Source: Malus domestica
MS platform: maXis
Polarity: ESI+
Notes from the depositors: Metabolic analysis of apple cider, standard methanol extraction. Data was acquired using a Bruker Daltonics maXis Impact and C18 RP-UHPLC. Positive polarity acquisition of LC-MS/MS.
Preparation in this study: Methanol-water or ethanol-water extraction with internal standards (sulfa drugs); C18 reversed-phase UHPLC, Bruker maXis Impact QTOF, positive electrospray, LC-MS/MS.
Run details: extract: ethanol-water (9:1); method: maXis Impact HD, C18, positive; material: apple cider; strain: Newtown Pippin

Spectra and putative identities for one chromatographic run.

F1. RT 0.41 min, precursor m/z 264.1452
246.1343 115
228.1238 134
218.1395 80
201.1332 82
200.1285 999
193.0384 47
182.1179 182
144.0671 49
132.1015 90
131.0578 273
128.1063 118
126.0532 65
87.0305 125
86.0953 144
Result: Assigned ions: 246.1343 C11H20NO5+, 228.1238 C11H18NO4+, 200.1285 C10H18NO3+, 182.1179 C10H16NO2+, 128.1063 C7H14NO+, 86.0953 C5H12N+. Ion C11H22NO6+, likely [M+H]+ of C11H21NO6; structure open. Class: Carboxylic acids and derivatives. Confidence 0.97.
Chance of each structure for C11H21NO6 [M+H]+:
  CC(C)CC(NCC(=O)C(O)C(O)CO)C(=O)O: 0.19
  CC(C)CC(NCC1(O)OCC(O)C1O)C(=O)O (in silico): 0.16
  not listed: 0.65

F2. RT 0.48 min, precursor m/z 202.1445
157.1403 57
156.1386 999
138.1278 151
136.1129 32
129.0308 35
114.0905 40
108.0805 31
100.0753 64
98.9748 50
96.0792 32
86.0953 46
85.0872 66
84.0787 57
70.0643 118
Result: Main product ions: 156.1386 C9H18NO+, 138.1278 C9H16N+, 70.0643 C4H8N+. Ion C10H20NO3+, likely [M+H]+ of C10H19NO3; structure open. Class: Carboxylic acids and derivatives. Confidence 0.96.
Chance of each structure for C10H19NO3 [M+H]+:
  CC(=O)C(C)NC(CC(C)C)C(=O)O (in silico): 0.09
  4-methyl-2-(2-oxobutylamino)pentanoic acid, CCC(=O)CNC(CC(C)C)C(=O)O: 0.04
  not listed: 0.87

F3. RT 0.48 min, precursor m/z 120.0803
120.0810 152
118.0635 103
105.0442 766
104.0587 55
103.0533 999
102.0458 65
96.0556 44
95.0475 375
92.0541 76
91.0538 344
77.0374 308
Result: Fragment formulas: 103.0533 C8H7+, 91.0538 C7H7+, 77.0374 C6H5+. Composition C8H10N+; not identified further. Possibly formed in the source. Confidence 1.00.

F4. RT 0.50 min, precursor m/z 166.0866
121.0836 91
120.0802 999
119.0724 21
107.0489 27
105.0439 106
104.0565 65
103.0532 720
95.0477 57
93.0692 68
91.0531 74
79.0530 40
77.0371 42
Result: Peaks explained: 120.0802 C8H10N+, 103.0532 C8H7+. [M+H]+ of Phenylalanine (C9H11NO2); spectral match. C(c1ccccc1)C(N)C(=O)O. Belongs to Organic acids and derivatives / Carboxylic acids and derivatives.

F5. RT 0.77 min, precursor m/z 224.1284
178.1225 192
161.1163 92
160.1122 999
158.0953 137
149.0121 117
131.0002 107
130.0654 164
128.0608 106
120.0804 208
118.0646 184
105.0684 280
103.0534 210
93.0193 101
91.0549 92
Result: Fragment formulas: 160.1122 C11H14N+, 120.0804 C8H10N+, 103.0534 C8H7+. Composition C12H18NO3+; not identified further. Class: Carboxylic acids and derivatives. Confidence 1.00.

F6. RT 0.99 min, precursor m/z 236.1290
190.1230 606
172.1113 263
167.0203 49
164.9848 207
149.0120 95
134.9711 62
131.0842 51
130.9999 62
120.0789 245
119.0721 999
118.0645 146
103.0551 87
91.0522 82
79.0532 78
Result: Fragment formulas: 190.1230 C12H16NO+, 172.1113 C12H14N+, 118.0645 C8H8N+. Ion C13H18NO3+, likely [M+H]+ of C13H17NO3; structure open. Class: Carboxylic acids and derivatives. Confidence 0.99.
Chance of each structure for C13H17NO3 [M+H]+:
  CC(=O)C(C)NC(Cc1ccccc1)C(=O)O (in silico): 0.17
  not listed: 0.83

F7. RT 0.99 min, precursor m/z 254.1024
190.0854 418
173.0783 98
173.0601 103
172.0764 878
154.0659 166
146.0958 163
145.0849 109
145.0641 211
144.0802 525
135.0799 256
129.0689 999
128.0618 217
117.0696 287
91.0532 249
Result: Fragments: 190.0854 C11H12NO2+, 144.0802 C10H10N+, 129.0689 C10H9+, 117.0696 C9H9+. Ion C12H16NO5+, likely [M+H]+ of C12H15NO5; structure open. Confidence 0.98.
Chance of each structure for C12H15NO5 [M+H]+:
  4-amino-2-benzyl-2-hydroxypentanedioic acid, NC(CC(O)(Cc1ccccc1)C(=O)O)C(=O)O: 0.30
  NC(C(=O)O)C(O)C(Cc1ccccc1)C(=O)O (in silico): 0.04
  3-amino-2-hydroxy-2-(2-phenylethyl)butanedioic acid, NC(C(=O)O)C(O)(CCc1ccccc1)C(=O)O: 0.04
  not listed: 0.62

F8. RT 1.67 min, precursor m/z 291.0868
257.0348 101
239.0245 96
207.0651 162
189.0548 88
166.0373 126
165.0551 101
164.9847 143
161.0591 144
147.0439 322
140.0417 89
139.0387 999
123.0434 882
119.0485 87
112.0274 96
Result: Peaks explained: 147.0439 C9H7O2+, 139.0387 C7H7O3+, 123.0434 C7H7O2+. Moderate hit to epicatechin, Oc1cc(O)c2c(c1)OC(c1ccc(O)c(O)c1)C(O)C2; C15H14O6 as [M+H]+. The formula is firmer than the structure. Ambiguous: 3`,4,4`,5,7-Pentahydroxyflavan (Oc1cc(O)c2c(c1)OC(c1ccc(O)c(O)c1)CC2O) fits too. (Flavonoids)
